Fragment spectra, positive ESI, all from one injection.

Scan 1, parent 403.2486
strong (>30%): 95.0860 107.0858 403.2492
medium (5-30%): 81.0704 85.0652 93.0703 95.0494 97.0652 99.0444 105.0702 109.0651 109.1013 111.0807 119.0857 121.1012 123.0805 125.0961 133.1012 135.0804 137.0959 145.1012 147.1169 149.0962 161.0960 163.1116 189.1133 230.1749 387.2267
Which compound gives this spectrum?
Formula only (level 4): ion C24H35O5+; adduct uncertain. Retention time: 4.0 min.
Annotated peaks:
- 81.0704 = C6H9+
- 85.0652 = C5H9O+
- 93.0703 = C7H9+
- 95.0494 = C6H7O+
- 95.0860 = C7H11+
- 97.0652 = C6H9O+
- 99.0444 = C5H7O2+
- 105.0702 = C8H9+
- 107.0858 = C8H11+
- 109.0651 = C7H9O+
- 109.1013 = C8H13+
- 111.0807 = C7H11O+
- 119.0857 = C9H11+
- 121.1012 = C9H13+
- 125.0961 = C8H13O+
- 133.1012 = C10H13+
- 135.0804 = C9H11O+
- 137.0959 = C9H13O+
- 145.1012 = C11H13+
- 147.1169 = C11H15+
- 149.0962 = C10H13O+
- 161.0960 = C11H13O+
- 163.1116 = C11H15O+
- 189.1133 = C9H17O4+
- 403.2492 = precursor

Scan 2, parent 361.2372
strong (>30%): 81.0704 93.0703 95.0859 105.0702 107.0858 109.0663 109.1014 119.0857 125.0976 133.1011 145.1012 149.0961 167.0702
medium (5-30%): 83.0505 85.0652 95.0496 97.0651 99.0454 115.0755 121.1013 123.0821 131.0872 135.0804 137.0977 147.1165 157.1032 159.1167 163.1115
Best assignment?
Ion formula C22H33O4+; adduct and structure open. Retention time: 4.0 min.
Annotated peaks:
- 81.0704 = C6H9+
- 85.0652 = C5H9O+
- 93.0703 = C7H9+
- 95.0496 = C6H7O+
- 95.0859 = C7H11+
- 97.0651 = C6H9O+
- 105.0702 = C8H9+
- 107.0858 = C8H11+
- 109.1014 = C8H13+
- 115.0755 = C6H11O2+
- 119.0857 = C9H11+
- 121.1013 = C9H13+
- 133.1011 = C10H13+
- 135.0804 = C9H11O+
- 145.1012 = C11H13+
- 147.1165 = C11H15+
- 149.0961 = C10H13O+
- 159.1167 = C12H15+
- 163.1115 = C11H15O+
- 167.0702 = C9H11O3+

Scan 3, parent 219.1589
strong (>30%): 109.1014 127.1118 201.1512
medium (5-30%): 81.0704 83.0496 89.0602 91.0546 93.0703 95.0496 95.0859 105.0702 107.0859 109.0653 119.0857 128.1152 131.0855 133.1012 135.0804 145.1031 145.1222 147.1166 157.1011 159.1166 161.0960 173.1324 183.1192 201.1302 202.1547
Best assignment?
C11H23O4+; most likely C11H22O4 as [M+H]+. No structure assigned. Retention time: 3.9 min.
Annotated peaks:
- 81.0704 = C6H9+
- 83.0496 = C5H7O+
- 89.0602 = C4H9O2+
- 91.0546 = C7H7+
- 93.0703 = C7H9+
- 95.0496 = C6H7O+
- 95.0859 = C7H11+
- 105.0702 = C8H9+
- 107.0859 = C8H11+
- 109.0653 = C7H9O+
- 109.1014 = C8H13+
- 119.0857 = C9H11+
- 127.1118 = C8H15O+ loss of C3H8O3
- 131.0855 = C10H11+ loss of CH12O4
- 133.1012 = C10H13+ loss of CH10O4
- 135.0804 = C9H11O+ loss of C2H12O3
- 145.1222 = C8H17O2+ loss of C3H6O2
- 147.1166 = C11H15+ loss of H8O4

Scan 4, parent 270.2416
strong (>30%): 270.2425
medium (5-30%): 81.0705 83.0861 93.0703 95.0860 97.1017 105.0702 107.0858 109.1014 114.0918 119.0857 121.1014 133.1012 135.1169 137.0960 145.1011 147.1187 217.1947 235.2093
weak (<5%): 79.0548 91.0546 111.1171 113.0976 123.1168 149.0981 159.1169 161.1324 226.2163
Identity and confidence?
Ion formula C16H32NO2+; adduct and structure open. Retention time: 4.1 min.
Annotated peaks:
- 79.0548 = C6H7+
- 81.0705 = C6H9+
- 83.0861 = C6H11+
- 91.0546 = C7H7+
- 93.0703 = C7H9+
- 95.0860 = C7H11+
- 97.1017 = C7H13+
- 105.0702 = C8H9+
- 107.0858 = C8H11+
- 109.1014 = C8H13+
- 111.1171 = C8H15+
- 114.0918 = C6H12NO+
- 119.0857 = C9H11+
- 121.1014 = C9H13+
- 123.1168 = C9H15+
- 133.1012 = C10H13+
- 135.1169 = C10H15+
- 137.0960 = C9H13O+
- 145.1011 = C11H13+
- 217.1947 = C16H25+ loss of 2 H2O + NH3
- 226.2163 = C14H28NO+ loss of C2H4O
- 270.2425 = precursor

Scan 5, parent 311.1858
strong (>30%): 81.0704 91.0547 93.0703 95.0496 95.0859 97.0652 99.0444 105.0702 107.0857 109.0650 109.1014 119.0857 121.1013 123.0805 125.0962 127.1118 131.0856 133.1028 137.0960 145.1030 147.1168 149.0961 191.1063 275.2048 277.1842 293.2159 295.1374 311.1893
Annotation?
Ion formula C17H27O5+; adduct and structure open. This ion alone may not settle the call. Retention time: 3.9 min.
Annotated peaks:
- 81.0704 = C6H9+
- 91.0547 = C7H7+
- 93.0703 = C7H9+
- 95.0496 = C6H7O+
- 95.0859 = C7H11+
- 97.0652 = C6H9O+
- 99.0444 = C5H7O2+
- 105.0702 = C8H9+
- 107.0857 = C8H11+
- 109.0650 = C7H9O+
- 109.1014 = C8H13+
- 119.0857 = C9H11+
- 121.1013 = C9H13+
- 125.0962 = C8H13O+
- 127.1118 = C8H15O+
- 131.0856 = C10H11+
- 137.0960 = C9H13O+
- 147.1168 = C11H15+
- 149.0961 = C10H13O+
- 191.1063 = C12H15O2+
- 311.1893 = precursor

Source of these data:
Listed for the study as a whole: Homo sapiens, environmental samples
Instrument: Orbitrap (Q-Exactive)
Preparation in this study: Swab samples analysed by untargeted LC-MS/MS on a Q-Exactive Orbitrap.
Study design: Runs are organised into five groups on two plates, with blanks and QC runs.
Material: swab
